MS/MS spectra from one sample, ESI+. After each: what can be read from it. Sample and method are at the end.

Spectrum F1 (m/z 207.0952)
MZ=115.0539 rel=7 label=C9H7+ (C5H4N2 lost)
MZ=140.0501 rel=19 label=C10H6N+ (C4H5N lost)
MZ=151.0541 rel=14 label=C12H7+ (C2H4N2 lost)
MZ=152.0621 rel=68
MZ=153.0698 rel=48 label=C12H9+ (C2H2N2 lost)
MZ=155.0601 rel=8 label=C10H7N2+ (C4H4 lost)
MZ=163.0552 rel=32 label=C13H7+ (CH4N2 lost)
MZ=164.0549 rel=15
MZ=165.0701 rel=26 label=C13H9+ (CH2N2 lost)
MZ=166.0673 rel=9
MZ=167.0737 rel=7
MZ=169.0659 rel=11
MZ=177.0590 rel=13
MZ=178.0685 rel=27
MZ=179.0710 rel=22
MZ=180.0813 rel=60 label=C13H10N+ (HCN lost)
MZ=181.0827 rel=7
MZ=190.0658 rel=100 label=C14H8N+ (NH3 lost)
MZ=191.0706 rel=23
MZ=192.0696 rel=34
MZ=205.0766 rel=94
MZ=207.0923 rel=33 label=precursor
C14H11N2+; most likely C14H10N2 as [M+H]+. No structure assigned. Retention time: 325 s.
Chance of each structure for C14H10N2 [M+H]+: Phenanthrene-9,10-diimine, N=C1C(=N)c2ccccc2-c2ccccc21, p=6%; benzo[c][1,2]benzodiazocine, C1=Cc2ccccc2N=Nc2ccccc21, p=4%; something else, p=90%

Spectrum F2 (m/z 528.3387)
MZ=119.0857 rel=14 label=C9H11+
MZ=121.1007 rel=14 label=C9H13+
MZ=135.1161 rel=13 label=C10H15+
MZ=149.1354 rel=15
MZ=154.0512 rel=19
MZ=159.1175 rel=16 label=C12H15+
MZ=161.1330 rel=24 label=C12H17+
MZ=177.1293 rel=18
MZ=201.1630 rel=17 label=C15H21+
MZ=203.1442 rel=16 label=C14H19O+
MZ=211.1482 rel=17 label=C16H19+
MZ=215.1821 rel=26
MZ=229.1600 rel=26 label=C16H21O+
MZ=236.0915 rel=32 label=C12H14NO4+
MZ=321.2642 rel=28
MZ=322.2609 rel=15 label=C16H36NO5+
MZ=330.1710 rel=19 label=C19H24NO4+
MZ=339.2690 rel=71 label=C24H35O+
MZ=492.3099 rel=100 label=C31H42NO4+ (2 H2O lost)
MZ=493.3119 rel=40
MZ=494.3144 rel=13
MZ=514.2852 rel=19
C31H46NO6+; most likely C31H45NO6 as [M+H]+. No structure assigned. Class: Steroids and steroid derivatives. Retention time: 329 s.
Chance of each structure for C31H45NO6 [M+H]+: CC(CCC(=O)Nc1ccc(O)c(C(=O)O)c1)C1CCC2C3CCC4CC(O)CCC4(C)C3CC(O)C12C (in silico), p=18%; CC(CCC(=O)Nc1ccc(O)c(C(=O)O)c1)C1CCC2C3C(O)CC4CC(O)CCC4(C)C3CCC12C, p=6%; something else, p=76%

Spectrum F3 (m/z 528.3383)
MZ=107.0860 rel=10 label=C8H11+
MZ=121.1013 rel=9 label=C9H13+
MZ=135.1173 rel=15 label=C10H15+
MZ=136.0393 rel=9 label=C7H6NO2+
MZ=147.1171 rel=11 label=C11H15+
MZ=149.1337 rel=11
MZ=154.0503 rel=9 label=C7H8NO3+
MZ=161.1332 rel=13 label=C12H17+
MZ=201.1640 rel=13 label=C15H21+
MZ=203.1441 rel=8 label=C14H19O+
MZ=211.1489 rel=13 label=C16H19+
MZ=215.1804 rel=19 label=C16H23+
MZ=218.0818 rel=12 label=C12H12NO3+
MZ=229.1594 rel=14 label=C16H21O+
MZ=236.0925 rel=29 label=C12H14NO4+
MZ=295.2419 rel=9 label=C22H31+
MZ=297.2578 rel=9 label=C22H33+
MZ=321.2584 rel=25
MZ=339.2686 rel=52 label=C24H35O+
MZ=340.2729 rel=14
MZ=492.3108 rel=100 label=C31H42NO4+ (2 H2O lost)
MZ=493.3143 rel=33
C31H46NO6+; most likely C31H45NO6 as [M+H]+. No structure assigned. Retention time: 371 s.
Chance of each structure for C31H45NO6 [M+H]+: CC(CCC(=O)Nc1ccc(O)c(C(=O)O)c1)C1CCC2C3CCC4CC(O)CCC4(C)C3CC(O)C12C (in silico), p=18%; CC(CCC(=O)Nc1ccc(O)c(C(=O)O)c1)C1CCC2C3C(O)CC4CC(O)CCC4(C)C3CCC12C, p=6%; something else, p=76%

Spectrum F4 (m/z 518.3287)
MZ=93.0690 rel=5 label=C7H9+
MZ=104.1077 rel=39 label=C5H14NO+
MZ=146.9809 rel=13 label=C2H5NaO4P+
MZ=313.2737 rel=18 label=C19H37O3+
MZ=314.2809 rel=6
MZ=444.2149 rel=5
MZ=459.2498 rel=100 label=C21H41NaO7P+ (C3H9N lost)
MZ=460.2560 rel=29
MZ=462.2320 rel=18
MZ=463.2381 rel=8
MZ=489.6699 rel=5
Lipid LPC 16:0 (C24H50NO7P, [M+Na]+); chains and positions are not fixed. Retention time: 390 s.

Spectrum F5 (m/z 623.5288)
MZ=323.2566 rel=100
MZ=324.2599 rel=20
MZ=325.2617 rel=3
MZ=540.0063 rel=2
The ion is C36H72NaO6+. Class: Fatty Acyls. Retention time: 430 s.

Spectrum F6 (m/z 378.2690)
MZ=67.0533 rel=2
MZ=69.0704 rel=3
MZ=71.0855 rel=4 label=C5H11+
MZ=80.0500 rel=6 label=C5H6N+
MZ=81.0708 rel=7 label=C6H9+
MZ=83.0862 rel=2
MZ=85.1020 rel=2
MZ=92.0489 rel=2
MZ=95.0857 rel=8 label=C7H11+
MZ=108.0443 rel=24 label=C6H6NO+
MZ=109.0482 rel=4
MZ=109.1005 rel=5 label=C8H13+
MZ=110.0608 rel=9 label=C6H8NO+
MZ=136.0399 rel=100 label=C7H6NO2+
MZ=137.0432 rel=9
MZ=154.0519 rel=4
MZ=164.0368 rel=4
MZ=206.0826 rel=3
MZ=234.1138 rel=2
MZ=334.2751 rel=5 label=C21H36NO2+ (CO2 lost)
MZ=360.2527 rel=7 label=C22H34NO3+ (H2O lost)
MZ=378.2643 rel=16 label=precursor
C22H36NO4+; most likely C22H35NO4 as [M+H]+. No structure assigned. Class: Benzene and substituted derivatives. Retention time: 470 s.
Chance of each structure for C22H35NO4 [M+H]+: CCCCCCCCCCCCCCC(=O)Nc1ccc(O)c(C(=O)O)c1 (in silico), p=15%; something else, p=85%

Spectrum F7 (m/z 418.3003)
MZ=69.0698 rel=7 label=C5H9+
MZ=83.0856 rel=6 label=C6H11+
MZ=95.0860 rel=9 label=C7H11+
MZ=97.1013 rel=7 label=C7H13+
MZ=108.0452 rel=18 label=C6H6NO+
MZ=109.1021 rel=6 label=C8H13+
MZ=110.0602 rel=9 label=C6H8NO+
MZ=121.1015 rel=7 label=C9H13+
MZ=134.0242 rel=13 label=C7H4NO2+
MZ=135.1167 rel=5 label=C10H15+
MZ=136.0397 rel=100 label=C7H6NO2+
MZ=137.0435 rel=8
MZ=152.0348 rel=31 label=C7H6NO3+
MZ=154.0501 rel=15 label=C7H8NO3+
MZ=180.0298 rel=8 label=C8H6NO4+
MZ=204.0663 rel=10 label=C11H10NO3+
MZ=218.0815 rel=10 label=C12H12NO3+
MZ=232.0978 rel=9 label=C13H14NO3+
MZ=246.1130 rel=7 label=C14H16NO3+
MZ=250.1071 rel=4 label=C13H16NO4+
MZ=400.2851 rel=8 label=C25H38NO3+ (H2O lost)
MZ=418.2957 rel=10 label=precursor
C25H40NO4+; most likely C25H39NO4 as [M+H]+. No structure assigned. Class: Benzene and substituted derivatives. Retention time: 501 s.

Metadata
Organism: Homo sapiens
MS platform: maXis
Preparation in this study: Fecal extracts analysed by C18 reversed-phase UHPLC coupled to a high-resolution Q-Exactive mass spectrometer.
Material: feces
Clinical group: ulcerative colitis
Study: IBD Severity Part 2 Human Samples
Keywords: Human, IBD, Fecal, Serum
